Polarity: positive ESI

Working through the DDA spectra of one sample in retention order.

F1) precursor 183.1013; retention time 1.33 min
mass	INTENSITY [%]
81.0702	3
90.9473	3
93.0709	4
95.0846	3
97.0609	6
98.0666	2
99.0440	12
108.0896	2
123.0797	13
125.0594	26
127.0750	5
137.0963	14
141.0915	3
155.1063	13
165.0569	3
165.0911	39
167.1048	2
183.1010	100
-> Composition C10H15O3+; not identified further.
Fragment ions: m/z 183.1010 C10H15O3+ (precursor) | m/z 165.0911 C10H13O2+ (loss of H2O) | m/z 155.1063 C9H15O2+ (loss of CO) | m/z 141.0915 C8H13O2+ (loss of C2H2O) | m/z 137.0963 C9H13O+ (loss of CH2O2) | m/z 127.0750 C7H11O2+ (loss of C3H4O) | m/z 125.0594 C7H9O2+ (loss of C3H6O) | m/z 123.0797 C8H11O+ (loss of C2H4O2) | m/z 99.0440 C5H7O2+ (loss of C5H8O) | m/z 95.0846 C7H11+ (loss of C3H4O3) | m/z 81.0702 C6H9+ (loss of C4H6O3)

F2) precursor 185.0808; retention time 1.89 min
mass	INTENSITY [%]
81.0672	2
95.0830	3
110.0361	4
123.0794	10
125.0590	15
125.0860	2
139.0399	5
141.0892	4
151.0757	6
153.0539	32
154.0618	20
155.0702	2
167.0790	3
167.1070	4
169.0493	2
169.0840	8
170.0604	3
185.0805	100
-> Composition C9H13O4+; not identified further. May be an in-source fragment.
Fragment ions: m/z 185.0805 C9H13O4+ (precursor) | m/z 169.0493 C8H9O4+ (loss of CH4) | m/z 155.0702 C8H11O3+ (loss of CH2O) | m/z 154.0618 C8H10O3+• | m/z 153.0539 C8H9O3+ (loss of CH4O) | m/z 125.0590 C7H9O2+ (loss of C2H4O2) | m/z 123.0794 C8H11O+ (loss of CH2O3) | m/z 110.0361 C6H6O2+•

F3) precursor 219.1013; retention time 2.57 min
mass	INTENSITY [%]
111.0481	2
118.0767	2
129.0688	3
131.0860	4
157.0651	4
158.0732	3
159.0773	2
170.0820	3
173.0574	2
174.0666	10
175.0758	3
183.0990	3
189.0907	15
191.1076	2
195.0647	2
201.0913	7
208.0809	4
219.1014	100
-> Composition C13H15O3+; not identified further.
Candidates for C13H14O3 [M+H]+, with the chance of each: 3,6-dimethoxytricyclo[6.2.1.02,7]undeca-2,4,6-trien-11-one, COc1ccc(OC)c2c1C1CCC2C1=O 0.07 | 4,5-dimethoxytricyclo[6.2.1.02,7]undeca-2,4,6-trien-11-one, COc1cc2c(cc1OC)C1CCC2C1=O 0.04 | O=C1C2C3CC4C5C3C1C5C1(OCCO1)C42 0.03 | not listed 0.86
Fragment ions: m/z 219.1014 C13H15O3+ (precursor) | m/z 201.0913 C13H13O2+ (loss of H2O) | m/z 189.0907 C12H13O2+ (loss of CH2O) | m/z 175.0758 C11H11O2+ (loss of C2H4O) | m/z 174.0666 C11H10O2+• | m/z 158.0732 C11H10O+• | m/z 157.0651 C11H9O+ (loss of C2H6O2) | m/z 131.0860 C10H11+ (loss of C3H4O3) | m/z 129.0688 C10H9+ (loss of C3H6O3) | m/z 118.0767 C9H10+•

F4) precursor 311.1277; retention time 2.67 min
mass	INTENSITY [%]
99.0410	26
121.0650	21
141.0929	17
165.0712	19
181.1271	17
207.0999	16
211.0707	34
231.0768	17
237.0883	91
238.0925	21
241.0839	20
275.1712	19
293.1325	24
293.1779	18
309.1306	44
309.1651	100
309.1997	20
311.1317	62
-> Unassigned.

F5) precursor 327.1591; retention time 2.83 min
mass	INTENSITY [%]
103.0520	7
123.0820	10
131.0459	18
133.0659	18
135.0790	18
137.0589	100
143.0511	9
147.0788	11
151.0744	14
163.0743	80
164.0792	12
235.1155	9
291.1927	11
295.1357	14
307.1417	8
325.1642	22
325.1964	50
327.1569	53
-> Composition C20H23O4+; not identified further.
Candidates for C20H26O6 [M+H-2H2O]+, with the chance of each: Secoisolariciresinol, COc1cc(CC(CO)C(CO)Cc2ccc(O)c(OC)c2)ccc1O 0.26 | not listed 0.74
Fragment ions: m/z 327.1569 C20H23O4+ (precursor) | m/z 163.0743 C10H11O2+ (loss of C10H12O2) | m/z 151.0744 C9H11O2+ (loss of C11H12O2) | m/z 137.0589 C8H9O2+ (loss of C12H14O2)

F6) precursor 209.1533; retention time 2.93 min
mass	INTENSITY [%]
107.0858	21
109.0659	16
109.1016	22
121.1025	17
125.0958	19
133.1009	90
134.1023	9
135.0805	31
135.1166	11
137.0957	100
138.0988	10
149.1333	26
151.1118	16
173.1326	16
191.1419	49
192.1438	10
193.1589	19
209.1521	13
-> Composition C13H21O2+; not identified further.
Fragment ions: m/z 209.1521 C13H21O2+ (precursor) | m/z 191.1419 C13H19O+ (loss of H2O) | m/z 173.1326 C13H17+ (loss of 2 H2O) | m/z 151.1118 C10H15O+ (loss of C3H6O) | m/z 137.0957 C9H13O+ (loss of C4H8O) | m/z 135.1166 C10H15+ (loss of C3H6O2) | m/z 135.0805 C9H11O+ (loss of C4H10O) | m/z 133.1009 C10H13+ (loss of C3H8O2) | m/z 125.0958 C8H13O+ (loss of C5H8O) | m/z 109.1016 C8H13+ (loss of C5H8O2) | m/z 107.0858 C8H11+ (loss of C5H10O2)

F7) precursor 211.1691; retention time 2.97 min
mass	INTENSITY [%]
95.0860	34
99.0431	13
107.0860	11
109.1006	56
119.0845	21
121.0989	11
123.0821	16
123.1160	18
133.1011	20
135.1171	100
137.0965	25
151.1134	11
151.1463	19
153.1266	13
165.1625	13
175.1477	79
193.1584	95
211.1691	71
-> Composition C13H23O2+; not identified further. May be an in-source fragment.
Fragment ions: m/z 211.1691 C13H23O2+ (precursor) | m/z 193.1584 C13H21O+ (loss of H2O) | m/z 175.1477 C13H19+ (loss of 2 H2O) | m/z 165.1625 C12H21+ (loss of CH2O2) | m/z 153.1266 C10H17O+ (loss of C3H6O) | m/z 137.0965 C9H13O+ (loss of C4H10O) | m/z 135.1171 C10H15+ (loss of C3H8O2) | m/z 133.1011 C10H13+ (loss of C3H10O2) | m/z 123.1160 C9H15+ (loss of C4H8O2) | m/z 109.1006 C8H13+ (loss of C5H10O2) | m/z 107.0860 C8H11+ (loss of C5H12O2) | m/z 99.0431 C5H7O2+ (loss of C8H16) | m/z 95.0860 C7H11+ (loss of C6H12O2)

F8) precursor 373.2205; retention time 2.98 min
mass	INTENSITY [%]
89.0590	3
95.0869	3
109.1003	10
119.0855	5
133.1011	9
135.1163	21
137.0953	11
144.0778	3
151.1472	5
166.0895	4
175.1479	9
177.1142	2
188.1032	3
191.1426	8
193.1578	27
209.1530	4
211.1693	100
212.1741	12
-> Composition C19H33O7+; not identified further. Likely class: Fatty Acyls.
Fragment ions: m/z 211.1693 C13H23O2+ (loss of C6H10O5) | m/z 193.1578 C13H21O+ (loss of C6H12O6) | m/z 191.1426 C13H19O+ (loss of C6H14O6) | m/z 175.1479 C13H19+ (loss of C6H14O7) | m/z 151.1472 C11H19+ | m/z 137.0953 C9H13O+ | m/z 135.1163 C10H15+ | m/z 133.1011 C10H13+ | m/z 119.0855 C9H11+ | m/z 109.1003 C8H13+
